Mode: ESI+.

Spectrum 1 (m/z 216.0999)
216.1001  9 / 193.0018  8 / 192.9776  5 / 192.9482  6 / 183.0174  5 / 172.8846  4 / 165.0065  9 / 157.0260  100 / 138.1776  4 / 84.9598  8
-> The ion is C11H15NNaO2+. This ion alone may not settle the call. Confidence 0.93. RT = 130 s.
Peaks:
- 157.0260 = C8H6NaO2+
- 216.1001 = C11H15NNaO2+ (precursor)

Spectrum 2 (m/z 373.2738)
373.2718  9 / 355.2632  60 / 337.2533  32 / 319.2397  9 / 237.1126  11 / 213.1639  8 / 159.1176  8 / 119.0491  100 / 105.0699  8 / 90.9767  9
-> The ion is C24H37O3+. Confidence 0.99. RT = 349 s.
Peaks:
- 105.0699 = C8H9+
- 119.0491 = C8H7O+
- 159.1176 = C12H15+
- 213.1639 = C16H21+
- 337.2533 = C24H33O+
- 355.2632 = C24H35O2+
- 373.2718 = C24H37O3+ (precursor)

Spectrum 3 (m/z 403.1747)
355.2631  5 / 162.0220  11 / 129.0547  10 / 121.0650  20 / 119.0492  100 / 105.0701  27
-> Ion C22H27O7+, likely [M+H]+ of C22H26O7; structure open. Confidence 0.92. RT = 297 s.
Ranked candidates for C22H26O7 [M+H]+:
- Cc1ccc(C2OC3COC(c4ccc(CO)cc4)OC3C(C(O)CO)O2)cc1 (in silico) 0.06
- Cc1ccc(C2OCC3OC(c4ccc(CO)cc4)OC(C(O)CO)C3O2)cc1 (in silico) 0.04
- Cc1ccc(C(=O)OCC(O)C(O)C(O)C2COC(c3ccc(C)cc3)O2)cc1 (in silico) 0.04
- something else 0.86
Peaks:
- 105.0701 = C8H9+
- 119.0492 = C8H7O+
- 121.0650 = C8H9O+
- 129.0547 = C6H9O3+

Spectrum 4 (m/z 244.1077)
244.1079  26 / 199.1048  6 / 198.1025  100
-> Ion C13H14N3O2+, likely [M+H]+ of C13H13N3O2; structure open. Confidence 0.83. RT = 254 s.
Peaks:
- 198.1025 = C12H12N3+
- 244.1079 = C13H14N3O2+ (precursor)

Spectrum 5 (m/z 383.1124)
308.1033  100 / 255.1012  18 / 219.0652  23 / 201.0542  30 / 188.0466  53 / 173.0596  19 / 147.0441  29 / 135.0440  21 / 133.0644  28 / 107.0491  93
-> Tentative composition C21H19O7+. Confidence 0.69. RT = 198 s.
Peaks:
- 107.0491 = C7H7O+
- 133.0644 = C9H9O+
- 135.0440 = C8H7O2+
- 147.0441 = C9H7O2+
- 173.0596 = C11H9O2+
- 188.0466 = C11H8O3+•
- 201.0542 = C12H9O3+
- 219.0652 = C12H11O4+
- 255.1012 = C16H15O3+
- 308.1033 = C19H16O4+•

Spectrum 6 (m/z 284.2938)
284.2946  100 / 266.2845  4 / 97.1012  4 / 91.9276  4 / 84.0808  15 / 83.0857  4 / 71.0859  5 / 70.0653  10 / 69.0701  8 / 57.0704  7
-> Ion C18H38NO+, likely [M+H]+ of C18H37NO; structure open. Confidence 0.88. RT = 546 s.
Ranked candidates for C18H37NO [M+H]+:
- N-octadecylidenehydroxylamine, CCCCCCCCCCCCCCCCCC=NO 0.18
- something else 0.82
Peaks:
- 57.0704 = C4H9+
- 69.0701 = C5H9+
- 70.0653 = C4H8N+
- 71.0859 = C5H11+
- 83.0857 = C6H11+
- 84.0808 = C5H10N+
- 97.1012 = C7H13+
- 266.2845 = C18H36N+
- 284.2946 = C18H38NO+ (precursor)

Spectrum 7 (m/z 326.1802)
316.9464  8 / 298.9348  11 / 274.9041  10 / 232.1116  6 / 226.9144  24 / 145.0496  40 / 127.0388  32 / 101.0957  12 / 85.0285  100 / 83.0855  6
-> Ion C13H28NO8+, likely [M+NH4]+ of C13H24O8; structure open. Confidence 0.93. RT = 156 s.
Peaks:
- 83.0855 = C6H11+
- 85.0285 = C4H5O2+
- 101.0957 = C6H13O+
- 127.0388 = C6H7O3+
- 145.0496 = C6H9O4+

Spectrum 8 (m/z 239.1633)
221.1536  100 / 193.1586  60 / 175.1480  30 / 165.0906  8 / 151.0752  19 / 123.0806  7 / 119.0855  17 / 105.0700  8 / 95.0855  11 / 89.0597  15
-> Ion C14H23O3+, likely [M+H]+ of C14H22O3; structure open. Confidence 0.99. RT = 288 s.
Ranked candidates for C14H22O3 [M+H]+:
- 3,4-Dimethyl-5-pentyl-2-furanpropanoic acid, CCCCCc1oc(CCC(=O)O)c(C)c1C 0.24
- something else 0.76
Peaks:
- 95.0855 = C7H11+
- 105.0700 = C8H9+
- 119.0855 = C9H11+
- 123.0806 = C8H11O+
- 151.0752 = C9H11O2+
- 165.0906 = C10H13O2+
- 175.1480 = C13H19+
- 193.1586 = C13H21O+
- 221.1536 = C14H21O2+

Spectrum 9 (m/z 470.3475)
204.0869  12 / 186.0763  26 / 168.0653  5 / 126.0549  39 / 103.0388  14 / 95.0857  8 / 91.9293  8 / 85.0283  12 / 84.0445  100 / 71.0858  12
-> The ion is C26H48NO6+. Confidence 0.94. RT = 459 s.
Peaks:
- 71.0858 = C5H11+
- 84.0445 = C4H6NO+
- 85.0283 = C4H5O2+
- 95.0857 = C7H11+
- 103.0388 = C4H7O3+
- 126.0549 = C6H8NO2+
- 168.0653 = C8H10NO3+
- 186.0763 = C8H12NO4+
- 204.0869 = C8H14NO5+

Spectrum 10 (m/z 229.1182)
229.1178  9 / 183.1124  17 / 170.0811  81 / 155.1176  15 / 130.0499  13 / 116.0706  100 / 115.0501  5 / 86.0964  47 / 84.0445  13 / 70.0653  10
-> Ion C10H17N2O4+, likely [M+H]+ of C10H16N2O4; structure open. Confidence 0.84. RT = 65 s.
Peaks:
- 70.0653 = C4H8N+
- 84.0445 = C4H6NO+
- 86.0964 = C5H12N+
- 115.0501 = C4H7N2O2+
- 116.0706 = C5H10NO2+
- 130.0499 = C5H8NO3+
- 155.1176 = C8H15N2O+
- 170.0811 = C8H12NO3+
- 183.1124 = C9H15N2O2+
- 229.1178 = C10H17N2O4+ (precursor)

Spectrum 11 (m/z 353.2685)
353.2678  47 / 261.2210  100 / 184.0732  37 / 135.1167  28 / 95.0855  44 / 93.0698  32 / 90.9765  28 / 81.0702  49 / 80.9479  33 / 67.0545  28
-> [M+H]+ of C21H36O4. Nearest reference: MG 18:3; the fit is partial. RT = 423 s.
Peaks:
- 67.0545 = C5H7+
- 81.0702 = C6H9+
- 93.0698 = C7H9+
- 95.0855 = C7H11+
- 135.1167 = C10H15+
- 261.2210 = C18H29O+
- 353.2678 = C21H37O4+ (precursor)

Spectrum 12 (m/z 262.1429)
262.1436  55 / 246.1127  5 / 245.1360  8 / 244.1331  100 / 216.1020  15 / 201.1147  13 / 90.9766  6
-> Ion C15H20NO3+, likely [M+H]+ of C15H19NO3; structure open. Confidence 0.84. RT = 346 s.
Ranked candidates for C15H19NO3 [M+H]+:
- CCN(CC)c1ccc2c(C)c(CO)c(=O)oc2c1 0.36
- something else 0.64
Peaks:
- 201.1147 = C13H15NO+•
- 216.1020 = C13H14NO2+
- 244.1331 = C15H18NO2+
- 246.1127 = C14H16NO3+
- 262.1436 = C15H20NO3+ (precursor)

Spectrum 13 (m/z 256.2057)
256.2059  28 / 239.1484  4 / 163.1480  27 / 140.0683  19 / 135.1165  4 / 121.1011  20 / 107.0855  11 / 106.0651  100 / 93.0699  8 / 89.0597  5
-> The ion is C18H26N+. Confidence 1.00. RT = 476 s.
Peaks:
- 93.0699 = C7H9+
- 106.0651 = C7H8N+
- 107.0855 = C8H11+
- 121.1011 = C9H13+
- 135.1165 = C10H15+
- 163.1480 = C12H19+
- 256.2059 = C18H26N+ (precursor)

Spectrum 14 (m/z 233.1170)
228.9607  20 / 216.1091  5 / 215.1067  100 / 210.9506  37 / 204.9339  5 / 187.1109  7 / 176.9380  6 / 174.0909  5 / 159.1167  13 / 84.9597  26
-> Ion C14H17O3+, likely [M+H]+ of C14H16O3; structure open. Confidence 0.93. RT = 261 s.
Peaks:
- 159.1167 = C12H15+
- 187.1109 = C13H15O+
- 215.1067 = C14H15O2+

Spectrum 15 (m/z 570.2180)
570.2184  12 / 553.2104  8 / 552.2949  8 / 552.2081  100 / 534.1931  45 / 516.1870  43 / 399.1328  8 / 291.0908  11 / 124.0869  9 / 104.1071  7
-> Formula C26H26F3N9O3 ([M+H]+), rings plus double bonds: 17. No structure assigned. RT = 227 s.
Peaks:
- 104.1071 = C5H14NO+
- 124.0869 = C6H10N3+
- 516.1870 = C26H21F3N9+
- 534.1931 = C26H24F2N8O3+•
- 552.2081 = C26H25F3N9O2+
- 570.2184 = C26H27F3N9O3+ (precursor)

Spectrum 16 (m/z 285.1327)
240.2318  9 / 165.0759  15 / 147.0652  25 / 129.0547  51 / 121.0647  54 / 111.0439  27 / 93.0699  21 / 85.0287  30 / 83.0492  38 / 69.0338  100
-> Ion C14H21O6+, likely [M+H]+ of C14H20O6; structure open. Confidence 0.99. RT = 307 s.
Ranked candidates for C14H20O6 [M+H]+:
- Cc1ccc(C2OCC(O)C(C(O)C(O)CO)O2)cc1 0.11
- Cc1ccc(C2OC(CO)C(O)C(C(O)CO)O2)cc1 0.09
- OCC(O)C1OCc2ccccc2COC1C(O)CO 0.06
- something else 0.74
Peaks:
- 69.0338 = C4H5O+
- 83.0492 = C5H7O+
- 85.0287 = C4H5O2+
- 93.0699 = C7H9+
- 111.0439 = C6H7O2+
- 121.0647 = C8H9O+
- 129.0547 = C6H9O3+
- 147.0652 = C6H11O4+
- 165.0759 = C6H13O5+

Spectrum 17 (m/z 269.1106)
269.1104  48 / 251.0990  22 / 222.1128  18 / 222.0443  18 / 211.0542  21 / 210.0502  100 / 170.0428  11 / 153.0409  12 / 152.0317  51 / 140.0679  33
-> Ion C10H18N2NaO5+, likely [M+Na]+ of C10H18N2O5; structure open. Likely class: Carboxylic acids and derivatives. Confidence 0.91. RT = 28 s.
Ranked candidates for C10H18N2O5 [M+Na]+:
- gamma-glutamylvaline, CC(C)C(NC(=O)CCC(N)C(=O)O)C(=O)O 0.10
- 2-amino-5-[[(1S)-1-carboxybutyl]amino]-5-oxopentanoic acid, CCCC(NC(=O)CCC(N)C(=O)O)C(=O)O 0.04
- something else 0.86
Peaks:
- 140.0679 = C5H11NNaO2+
- 152.0317 = C5H7NNaO3+
- 170.0428 = C5H9NNaO4+
- 269.1104 = C10H18N2NaO5+ (precursor)

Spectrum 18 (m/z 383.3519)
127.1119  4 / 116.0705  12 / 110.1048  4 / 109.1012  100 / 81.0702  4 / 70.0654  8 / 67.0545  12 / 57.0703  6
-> Ion C24H47O3+, likely [M+H]+ of C24H46O3; structure open. Confidence 0.93. RT = 511 s.
Peaks:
- 57.0703 = C4H9+
- 67.0545 = C5H7+
- 81.0702 = C6H9+
- 109.1012 = C8H13+
- 127.1119 = C8H15O+

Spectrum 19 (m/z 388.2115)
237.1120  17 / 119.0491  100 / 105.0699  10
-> Tentative composition C22H30NO5+. Confidence 0.83. RT = 351 s.
Peaks:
- 105.0699 = C8H9+
- 119.0491 = C8H7O+
- 237.1120 = C13H17O4+

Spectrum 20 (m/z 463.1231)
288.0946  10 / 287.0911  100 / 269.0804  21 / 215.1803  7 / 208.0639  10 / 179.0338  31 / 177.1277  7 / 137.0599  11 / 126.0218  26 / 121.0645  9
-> The ion is C22H23O11+. Likely class: Isoflavonoids. Confidence 0.99. RT = 235 s.
Peaks:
- 121.0645 = C8H9O+
- 137.0599 = C8H9O2+
- 177.1277 = C12H17O+
- 179.0338 = C9H7O4+
- 269.0804 = C16H13O4+
- 287.0911 = C16H15O5+
